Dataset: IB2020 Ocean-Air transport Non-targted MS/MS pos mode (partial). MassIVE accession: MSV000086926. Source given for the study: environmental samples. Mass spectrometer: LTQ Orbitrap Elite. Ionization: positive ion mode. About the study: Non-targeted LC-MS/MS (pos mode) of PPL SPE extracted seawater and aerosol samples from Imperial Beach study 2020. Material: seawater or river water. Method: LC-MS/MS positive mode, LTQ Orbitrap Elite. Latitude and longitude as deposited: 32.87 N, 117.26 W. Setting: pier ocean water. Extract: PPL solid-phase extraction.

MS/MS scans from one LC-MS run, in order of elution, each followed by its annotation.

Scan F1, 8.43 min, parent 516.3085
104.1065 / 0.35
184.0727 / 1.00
LPC 18:4, C26H46NO7P, [M+H]+; lysophosphatidylcholine by its class-specific fragments.
Annotated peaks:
  184.0727 = C5H15NO4P+
  104.1065 = C5H14NO+

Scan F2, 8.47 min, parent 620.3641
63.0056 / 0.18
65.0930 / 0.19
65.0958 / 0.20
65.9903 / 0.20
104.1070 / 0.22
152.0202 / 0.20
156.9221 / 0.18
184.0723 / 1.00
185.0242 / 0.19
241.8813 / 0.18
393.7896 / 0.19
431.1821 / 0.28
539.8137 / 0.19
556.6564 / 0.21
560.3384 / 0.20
Unknown.

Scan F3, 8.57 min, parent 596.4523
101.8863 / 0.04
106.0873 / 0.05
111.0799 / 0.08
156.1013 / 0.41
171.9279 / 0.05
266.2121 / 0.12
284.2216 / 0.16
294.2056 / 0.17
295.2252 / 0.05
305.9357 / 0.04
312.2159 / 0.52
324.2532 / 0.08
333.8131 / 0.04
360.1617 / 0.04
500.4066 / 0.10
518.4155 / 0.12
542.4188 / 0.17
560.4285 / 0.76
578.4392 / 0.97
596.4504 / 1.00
Composition C34H62NO7+; not identified further. Estimated probability 0.91.
Annotated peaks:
  596.4504 = C34H62NO7+ precursor
  578.4392 = C34H60NO6+
  560.4285 = C34H58NO5+
  542.4188 = C34H56NO4+
  500.4066 = C32H54NO3+
  312.2159 = C17H30NO4+
  295.2252 = C18H31O3+
  294.2056 = C17H28NO3+
  284.2216 = C16H30NO3+
  156.1013 = C8H14NO2+
  111.0799 = C7H11O+

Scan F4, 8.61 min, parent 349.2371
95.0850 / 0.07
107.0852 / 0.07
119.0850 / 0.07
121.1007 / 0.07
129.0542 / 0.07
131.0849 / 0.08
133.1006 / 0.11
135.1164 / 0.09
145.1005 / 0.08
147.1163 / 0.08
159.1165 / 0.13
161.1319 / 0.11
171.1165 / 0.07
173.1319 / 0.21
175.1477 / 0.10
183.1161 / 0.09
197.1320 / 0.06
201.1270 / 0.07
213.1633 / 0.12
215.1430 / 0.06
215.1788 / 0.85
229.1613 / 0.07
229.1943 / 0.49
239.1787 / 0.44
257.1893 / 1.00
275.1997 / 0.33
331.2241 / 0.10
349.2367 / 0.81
Composition C21H33O4+; not identified further. Estimated probability 1.00.
Annotated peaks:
  349.2367 = C21H33O4+ precursor
  275.1997 = C18H27O2+
  257.1893 = C18H25O+
  239.1787 = C18H23+
  229.1943 = C17H25+
  215.1788 = C16H23+
  215.1430 = C15H19O+
  213.1633 = C16H21+
  201.1270 = C14H17O+
  183.1161 = C14H15+
  175.1477 = C13H19+
  173.1319 = C13H17+
  171.1165 = C13H15+
  161.1319 = C12H17+
  159.1165 = C12H15+
  147.1163 = C11H15+
  145.1005 = C11H13+
  135.1164 = C10H15+
  133.1006 = C10H13+
  131.0849 = C10H11+
  129.0542 = C6H9O3+
  121.1007 = C9H13+
  119.0850 = C9H11+
  107.0852 = C8H11+
  95.0850 = C7H11+

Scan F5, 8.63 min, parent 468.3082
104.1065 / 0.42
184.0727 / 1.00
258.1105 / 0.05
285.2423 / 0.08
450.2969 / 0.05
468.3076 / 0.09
Level 3: LPC 14:0 | C22H46NO7P | [M+H]+.
Annotated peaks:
  468.3076 = C22H47NO7P+ precursor
  450.2969 = C22H45NO6P+
  184.0727 = C5H15NO4P+
  104.1065 = C5H14NO+

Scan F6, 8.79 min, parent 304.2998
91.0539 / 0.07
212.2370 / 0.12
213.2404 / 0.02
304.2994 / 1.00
[M]+ of C21H38N: Benzododecinium, CCCCCCCCCCCC[N+](C)(C)Cc1ccccc1, or an isomer much like it. Class: Benzene and substituted derivatives. Estimated probability 0.96.
Annotated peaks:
  304.2994 = C21H38N+ precursor
  212.2370 = C14H30N+
  91.0539 = C7H7+
Possible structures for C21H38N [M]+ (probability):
  0.96 Benzododecinium, CCCCCCCCCCCC[N+](C)(C)Cc1ccccc1
  0.04 not listed

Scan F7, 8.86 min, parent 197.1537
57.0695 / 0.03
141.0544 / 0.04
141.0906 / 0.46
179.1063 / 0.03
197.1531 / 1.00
Ion C12H21O2+, likely [M+H]+ of C12H20O2; structure open. Estimated probability 0.90.
Annotated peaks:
  197.1531 = C12H21O2+ precursor
  141.0906 = C8H13O2+
  57.0695 = C4H9+

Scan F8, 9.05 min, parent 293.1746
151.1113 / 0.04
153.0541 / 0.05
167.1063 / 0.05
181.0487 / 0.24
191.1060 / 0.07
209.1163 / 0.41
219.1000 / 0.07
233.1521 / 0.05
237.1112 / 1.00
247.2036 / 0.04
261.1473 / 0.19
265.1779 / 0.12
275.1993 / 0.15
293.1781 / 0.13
Ion C17H25O4+, likely [M+H]+ of C17H24O4; structure open. Estimated probability 0.78.
Annotated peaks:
  265.1779 = C16H25O3+
  261.1473 = C16H21O3+
  237.1112 = C13H17O4+
  233.1521 = C15H21O2+
  219.1000 = C13H15O3+
  209.1163 = C12H17O3+
  191.1060 = C12H15O2+
  181.0487 = C9H9O4+
  167.1063 = C10H15O2+
  153.0541 = C8H9O3+
  151.1113 = C10H15O+

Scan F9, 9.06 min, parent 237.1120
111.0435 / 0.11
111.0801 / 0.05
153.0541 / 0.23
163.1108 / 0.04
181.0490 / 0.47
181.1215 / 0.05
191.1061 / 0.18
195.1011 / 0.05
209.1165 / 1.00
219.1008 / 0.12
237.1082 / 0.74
Composition C13H17O4+; not identified further. Estimated probability 0.99.
Annotated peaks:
  219.1008 = C13H15O3+
  209.1165 = C12H17O3+
  195.1011 = C11H15O3+
  191.1061 = C12H15O2+
  181.1215 = C11H17O2+
  181.0490 = C9H9O4+
  163.1108 = C11H15O+
  153.0541 = C8H9O3+
  111.0801 = C7H11O+
  111.0435 = C6H7O2+

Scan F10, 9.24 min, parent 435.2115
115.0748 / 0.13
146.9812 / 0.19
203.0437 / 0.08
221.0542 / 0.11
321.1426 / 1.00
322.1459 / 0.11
Ion C18H37NaO8P+, likely [M+Na]+ of C18H37O8P; structure open. Class: Organic phosphoric acids and derivatives. Estimated probability 0.98.
Annotated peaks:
  321.1426 = C12H27NaO6P+
  221.0542 = C6H15NaO5P+
  203.0437 = C6H13NaO4P+
  146.9812 = C2H5NaO4P+
  115.0748 = C6H11O2+
Possible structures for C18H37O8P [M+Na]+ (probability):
  0.11 bis(2-butoxyethyl) 2-(4-oxobutoxy)ethyl phosphate, CCCCOCCOP(=O)(OCCOCCCC)OCCOCCCC=O
  0.08 CCCCOCCOP(=O)(OCCOCCCC)OCCOC(=O)CCC (in silico)
  0.03 CCCCOCCOP(=O)(OCCOCCCC)OCCOC(=O)C(C)C (in silico)
  0.78 not listed

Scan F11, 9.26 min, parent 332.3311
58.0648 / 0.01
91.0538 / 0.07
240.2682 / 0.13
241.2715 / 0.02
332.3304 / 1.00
[M]+ of C23H42N: Benzyl-dimethyl-tetradecylammonium, CCCCCCCCCCCCCC[N+](C)(C)Cc1ccccc1, or an isomer much like it. Class: Benzene and substituted derivatives. Estimated probability 0.95.
Annotated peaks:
  332.3304 = C23H42N+ precursor
  240.2682 = C16H34N+
  91.0538 = C7H7+
  58.0648 = C3H8N+
Possible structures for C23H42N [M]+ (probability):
  0.95 Benzyl-dimethyl-tetradecylammonium, CCCCCCCCCCCCCC[N+](C)(C)Cc1ccccc1
  0.05 not listed

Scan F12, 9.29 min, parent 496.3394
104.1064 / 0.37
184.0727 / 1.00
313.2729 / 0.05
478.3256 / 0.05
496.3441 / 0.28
LPC 16:0, C24H50NO7P, [M+H]+; lysophosphatidylcholine by its class-specific fragments. The spectrum gives chain length, not branching or attachment site.
Annotated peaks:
  478.3256 = C24H49NO6P+
  313.2729 = C19H37O3+
  184.0727 = C5H15NO4P+
  104.1064 = C5H14NO+

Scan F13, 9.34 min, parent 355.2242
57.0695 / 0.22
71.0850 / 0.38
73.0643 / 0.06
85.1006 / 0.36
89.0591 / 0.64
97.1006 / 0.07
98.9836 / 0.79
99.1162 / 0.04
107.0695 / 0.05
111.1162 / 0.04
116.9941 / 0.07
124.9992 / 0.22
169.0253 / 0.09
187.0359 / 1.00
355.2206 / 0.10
Ion C16H36O6P+, likely [M+H]+ of C16H35O6P; structure open. Class: Organic phosphoric acids and derivatives. Estimated probability 0.99.
Annotated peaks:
  355.2206 = C16H36O6P+ precursor
  187.0359 = C4H12O6P+
  169.0253 = C4H10O5P+
  124.9992 = C2H6O4P+
  111.1162 = C8H15+
  107.0695 = C4H11O3+
  99.1162 = C7H15+
  98.9836 = H4O4P+
  97.1006 = C7H13+
  89.0591 = C4H9O2+
  85.1006 = C6H13+
  73.0643 = C4H9O+
  71.0850 = C5H11+
  57.0695 = C4H9+
Possible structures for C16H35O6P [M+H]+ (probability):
  0.46 2-(2-dodecoxyethoxy)ethyl dihydrogen phosphate, CCCCCCCCCCCCOCCOCCOP(=O)(O)O
  0.54 not listed

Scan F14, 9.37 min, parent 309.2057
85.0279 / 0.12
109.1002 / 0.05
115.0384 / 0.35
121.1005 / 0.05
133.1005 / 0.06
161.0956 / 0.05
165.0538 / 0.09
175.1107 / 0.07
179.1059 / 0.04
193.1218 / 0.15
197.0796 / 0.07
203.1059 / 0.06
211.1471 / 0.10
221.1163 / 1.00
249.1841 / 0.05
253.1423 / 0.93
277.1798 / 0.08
Ion C18H29O4+, likely [M+H]+ of C18H28O4; structure open. Estimated probability 0.93.
Annotated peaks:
  253.1423 = C14H21O4+
  249.1841 = C16H25O2+
  221.1163 = C13H17O3+
  211.1471 = C16H19+
  197.0796 = C10H13O4+
  193.1218 = C12H17O2+
  179.1059 = C11H15O2+
  175.1107 = C12H15O+
  165.0538 = C9H9O3+
  161.0956 = C11H13O+
  133.1005 = C10H13+
  121.1005 = C9H13+
  115.0384 = C5H7O3+
  109.1002 = C8H13+
  85.0279 = C4H5O2+

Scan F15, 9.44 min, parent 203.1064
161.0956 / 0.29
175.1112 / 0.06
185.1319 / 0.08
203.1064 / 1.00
Composition C13H15O2+; not identified further. Estimated probability 1.00.
Annotated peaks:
  203.1064 = C13H15O2+ precursor
  175.1112 = C12H15O+
  161.0956 = C11H13O+

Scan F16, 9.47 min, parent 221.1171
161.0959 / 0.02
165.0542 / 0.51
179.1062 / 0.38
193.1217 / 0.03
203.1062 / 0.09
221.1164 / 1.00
Composition C13H17O3+; not identified further. Estimated probability 1.00.
Annotated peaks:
  221.1164 = C13H17O3+ precursor
  203.1062 = C13H15O2+
  193.1217 = C12H17O2+
  179.1062 = C11H15O2+
  165.0542 = C9H9O3+
  161.0959 = C11H13O+

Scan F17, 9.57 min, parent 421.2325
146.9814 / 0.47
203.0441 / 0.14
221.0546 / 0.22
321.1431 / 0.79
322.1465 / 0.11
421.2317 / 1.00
Ion C18H39NaO7P+, likely [M+Na]+ of C18H39O7P; structure open. Class: Organic phosphoric acids and derivatives. Estimated probability 1.00.
Annotated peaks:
  421.2317 = C18H39NaO7P+ precursor
  321.1431 = C12H27NaO6P+
  221.0546 = C6H15NaO5P+
  203.0441 = C6H13NaO4P+
  146.9814 = C2H5NaO4P+
Possible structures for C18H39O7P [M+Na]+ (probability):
  0.17 Tri(butoxyethyl)phosphate, CCCCOCCOP(=O)(OCCOCCCC)OCCOCCCC
  0.83 not listed

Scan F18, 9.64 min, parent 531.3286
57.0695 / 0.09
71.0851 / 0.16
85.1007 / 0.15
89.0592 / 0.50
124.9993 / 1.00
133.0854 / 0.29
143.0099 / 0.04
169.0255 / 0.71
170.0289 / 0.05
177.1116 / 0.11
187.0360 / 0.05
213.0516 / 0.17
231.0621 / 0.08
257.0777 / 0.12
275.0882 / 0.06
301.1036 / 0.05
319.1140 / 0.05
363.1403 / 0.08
Ion C24H52O10P+, likely [M+H]+ of C24H51O10P; structure open. Class: Organic phosphoric acids and derivatives. Estimated probability 0.97.
Annotated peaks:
  363.1403 = C12H28O10P+
  319.1140 = C10H24O9P+
  301.1036 = C10H22O8P+
  275.0882 = C8H20O8P+
  257.0777 = C8H18O7P+
  231.0621 = C6H16O7P+
  213.0516 = C6H14O6P+
  187.0360 = C4H12O6P+
  177.1116 = C8H17O4+
  169.0255 = C4H10O5P+
  143.0099 = C2H8O5P+
  133.0854 = C6H13O3+
  124.9993 = C2H6O4P+
  89.0592 = C4H9O2+
  85.1007 = C6H13+
  71.0851 = C5H11+
  57.0695 = C4H9+
Possible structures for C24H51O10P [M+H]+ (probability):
  0.21 CCCCCCCCCCCCOCCOCCOCCOCCOCCOCCOP(=O)(O)O (in silico)
  0.79 not listed

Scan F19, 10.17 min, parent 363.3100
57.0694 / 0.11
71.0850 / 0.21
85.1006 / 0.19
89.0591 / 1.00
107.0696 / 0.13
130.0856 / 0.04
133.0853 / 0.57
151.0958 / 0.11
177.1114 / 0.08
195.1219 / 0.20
Putatively 3,6,9,12-Tetraoxatetracosan-1-ol (C20H42O5, [M+H]+): CCCCCCCCCCCCOCCOCCOCCOCCO Chain, branch and double-bond positions are not determined.
Annotated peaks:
  195.1219 = C8H19O5+
  151.0958 = C6H15O4+
  107.0696 = C4H11O3+
  85.1006 = C6H13+
  71.0850 = C5H11+
  57.0694 = C4H9+

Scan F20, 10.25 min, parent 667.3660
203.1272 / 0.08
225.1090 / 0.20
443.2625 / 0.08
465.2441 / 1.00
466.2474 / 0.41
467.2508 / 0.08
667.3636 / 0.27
Ion C33H56NaO12+, likely [M+Na]+ of C33H56O12; structure open. Class: Glycerolipids. Estimated probability 0.99.
Annotated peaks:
  667.3636 = C33H56NaO12+ precursor
  465.2441 = C23H38NaO8+
  443.2625 = C23H39O8+
  225.1090 = C10H18NaO4+
  203.1272 = C10H19O4+
Possible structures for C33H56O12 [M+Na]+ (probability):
  0.20 COC(=O)CCCCCCCC(=O)OCC(COC(=O)CCCCCCCC(=O)OC)OC(=O)CCCCCCCC(=O)OC (in silico)
  0.80 not listed

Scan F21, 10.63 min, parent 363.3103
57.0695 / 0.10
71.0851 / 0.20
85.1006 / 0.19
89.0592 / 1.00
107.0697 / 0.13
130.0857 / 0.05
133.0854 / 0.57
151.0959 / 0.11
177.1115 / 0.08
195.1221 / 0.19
Putatively 3,6,9,12-Tetraoxatetracosan-1-ol (C20H42O5, [M+H]+): CCCCCCCCCCCCOCCOCCOCCOCCO The spectrum does not place double bonds or branches.
Annotated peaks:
  195.1221 = C8H19O5+
  151.0959 = C6H15O4+
  107.0697 = C4H11O3+
  85.1006 = C6H13+
  71.0851 = C5H11+
  57.0695 = C4H9+

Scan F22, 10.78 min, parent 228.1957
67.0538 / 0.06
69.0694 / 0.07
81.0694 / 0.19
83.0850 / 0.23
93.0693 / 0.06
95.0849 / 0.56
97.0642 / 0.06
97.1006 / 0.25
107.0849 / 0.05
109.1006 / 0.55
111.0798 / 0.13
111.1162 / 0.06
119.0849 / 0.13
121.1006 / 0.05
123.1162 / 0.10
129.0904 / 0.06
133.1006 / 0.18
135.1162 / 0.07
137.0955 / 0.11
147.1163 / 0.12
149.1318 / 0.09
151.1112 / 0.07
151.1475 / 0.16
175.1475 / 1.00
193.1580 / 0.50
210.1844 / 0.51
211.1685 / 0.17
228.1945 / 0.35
Composition C13H26NO2+; not identified further. Class: Fatty Acyls. Estimated probability 1.00.
Annotated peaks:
  228.1945 = C13H26NO2+ precursor
  211.1685 = C13H23O2+
  210.1844 = C13H24NO+
  193.1580 = C13H21O+
  175.1475 = C13H19+
  151.1475 = C11H19+
  151.1112 = C10H15O+
  149.1318 = C11H17+
  147.1163 = C11H15+
  135.1162 = C10H15+
  133.1006 = C10H13+
  129.0904 = C7H13O2+
  123.1162 = C9H15+
  121.1006 = C9H13+
  119.0849 = C9H11+
  111.1162 = C8H15+
  111.0798 = C7H11O+
  109.1006 = C8H13+
  107.0849 = C8H11+
  97.1006 = C7H13+
  97.0642 = C6H9O+
  95.0849 = C7H11+
  93.0693 = C7H9+
  83.0850 = C6H11+
  81.0694 = C6H9+
  69.0694 = C5H9+
  67.0538 = C5H7+
